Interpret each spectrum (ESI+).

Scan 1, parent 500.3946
strong (>30%): 121.064 [C8H9O+] 315.180 [C16H27O6+] 497.281 498.280
medium (5-30%): 122.066 133.085 147.078 165.092 203.180 209.121 233.191 239.156 277.212 427.304 [C24H43O6+] 441.220 442.218
Best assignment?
Ion C28H54NO6+, likely [M+NH4]+ of C28H50O6; structure open. Class: Benzene and substituted derivatives. RT 7.8 min.
Candidates for C28H50O6 [M+NH4]+, with the chance of each: CC(C)(C)CC(C)(C)c1ccc(OCCOCCOCCOCCOCCOC(C)(C)C)cc1 (in silico), p=0.17 | none of these, p=0.83

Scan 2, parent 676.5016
strong (>30%): 89.059 133.085 177.114 221.150 277.215 [C18H29O2+] 333.278 [C22H37O2+] 491.285 [C24H43O10+] 547.346 [C28H51O10+] 603.410 [C32H59O10+] 676.501 [C36H70NO10+ (precursor)]
medium (5-30%): 121.063 134.091 147.078 165.091 [C10H13O2+] 166.094 175.096 [C8H15O4+] 209.118 [C15H15N+•] 233.189 [C16H25O+] 259.206 [C18H27O+] 265.169 278.221 289.255 321.244 334.279 492.291 548.352 604.413 659.469 [C36H67O10+]
What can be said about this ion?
The ion is C36H70NO10+. RT 7.7 min.

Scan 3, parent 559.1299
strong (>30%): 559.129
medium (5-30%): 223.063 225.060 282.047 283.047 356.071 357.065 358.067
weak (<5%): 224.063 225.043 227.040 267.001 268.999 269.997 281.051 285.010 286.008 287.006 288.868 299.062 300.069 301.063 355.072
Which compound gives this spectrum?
Unknown. RT 8.3 min.

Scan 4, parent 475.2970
strong (>30%): 251.047 307.108 [C16H20O4P+] 363.172 [C20H28O4P+]
medium (5-30%): 252.049 308.111 364.175 419.230
weak (<5%): 81.071 309.113
Identity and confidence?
Ion C28H44O4P+, likely [M+H]+ of C28H43O4P; structure open. RT 7.8 min.
Candidates for C28H43O4P [M+H]+, with the chance of each: bis(2,4-ditert-butylphenyl) hydrogen phosphate, CC(C)(C)c1ccc(OP(=O)(O)Oc2ccc(C(C)(C)C)cc2C(C)(C)C)c(C(C)(C)C)c1, p=0.30 | bis(2,6-ditert-butylphenyl) hydrogen phosphate, CC(C)(C)c1cccc(C(C)(C)C)c1OP(=O)(O)Oc1c(C(C)(C)C)cccc1C(C)(C)C, p=0.07 | CC(C)(C)CC(C)(C)c1ccc(OP(=O)(O)Oc2ccc(C(C)(C)CC(C)(C)C)cc2)cc1, p=0.04 | bis(3,5-ditert-butylphenyl) hydrogen phosphate, CC(C)(C)c1cc(OP(=O)(O)Oc2cc(C(C)(C)C)cc(C(C)(C)C)c2)cc(C(C)(C)C)c1, p=0.03 | none of these, p=0.56

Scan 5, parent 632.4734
strong (>30%): 89.059 121.064 [C8H9O+] 133.085 165.090 [C10H13O2+] 177.114 277.216 [C18H29O2+] 447.256 [C22H39O9+] 503.319 [C26H47O9+] 559.387
medium (5-30%): 147.080 [C10H11O+] 178.115 209.117 [C12H17O3+] 221.150 233.190 [C16H25O+] 255.159 [C14H23O4+] 265.173 278.219 289.251 [C20H33O+] 321.242 [C20H33O3+] 333.278 [C22H37O2+] 359.208 403.234 448.260 504.326 560.386 615.446 [C34H63O9+] 616.445 632.476 [C34H66NO9+ (precursor)]
What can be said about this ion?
The ion is C34H66NO9+. Class: Benzene and substituted derivatives. RT 7.7 min.

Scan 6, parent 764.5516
strong (>30%): 89.059 [C4H9O2+] 133.085 [C6H13O3+] 177.111 [C8H17O4+] 333.278 [C22H37O2+] 764.551 [C40H78NO12+ (precursor)]
medium (5-30%): 117.090 [C6H13O2+] 124.078 131.068 147.080 [C10H11O+] 165.088 166.089 209.118 221.146 233.198 259.205 [C18H27O+] 260.206 277.216 [C18H29O2+] 278.220 289.256 334.280 429.288 579.329 580.338 635.397 [C32H59O12+] 691.452 692.469 747.529 748.534
Best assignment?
Ion C40H78NO12+, likely [M+NH4]+ of C40H74O12; structure open. RT 7.7 min.

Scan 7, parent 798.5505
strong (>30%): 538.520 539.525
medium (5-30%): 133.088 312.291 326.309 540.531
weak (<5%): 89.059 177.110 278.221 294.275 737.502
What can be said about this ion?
Ion C40H81NO12P+, likely [M+H]+ of C40H80NO12P; structure open. RT 7.4 min.

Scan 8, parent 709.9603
strong (>30%): 87.044 [C4H7O2+] 89.058 117.092 124.079 133.085 144.077 146.094 165.090 168.105 177.112
medium (5-30%): 128.955 193.112 309.192 325.210 545.075
Which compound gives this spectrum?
C19H14BrFN7O17+ fits the precursor and fragments; [M+H]+ of C19H13BrFN7O17. Structure not assigned. RT 8.0 min.

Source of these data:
Source: Homo sapiens
MS platform: maXis
Preparation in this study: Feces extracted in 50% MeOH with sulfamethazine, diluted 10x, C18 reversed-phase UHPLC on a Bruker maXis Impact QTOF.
Sample metadata: method: C18 RP-UHPLC, Bruker maXis Impact; treatment: no buffer; extract: 50% methanol; material: feces; clinical group: HIV infection with opioid and methamphetamine addiction
Study: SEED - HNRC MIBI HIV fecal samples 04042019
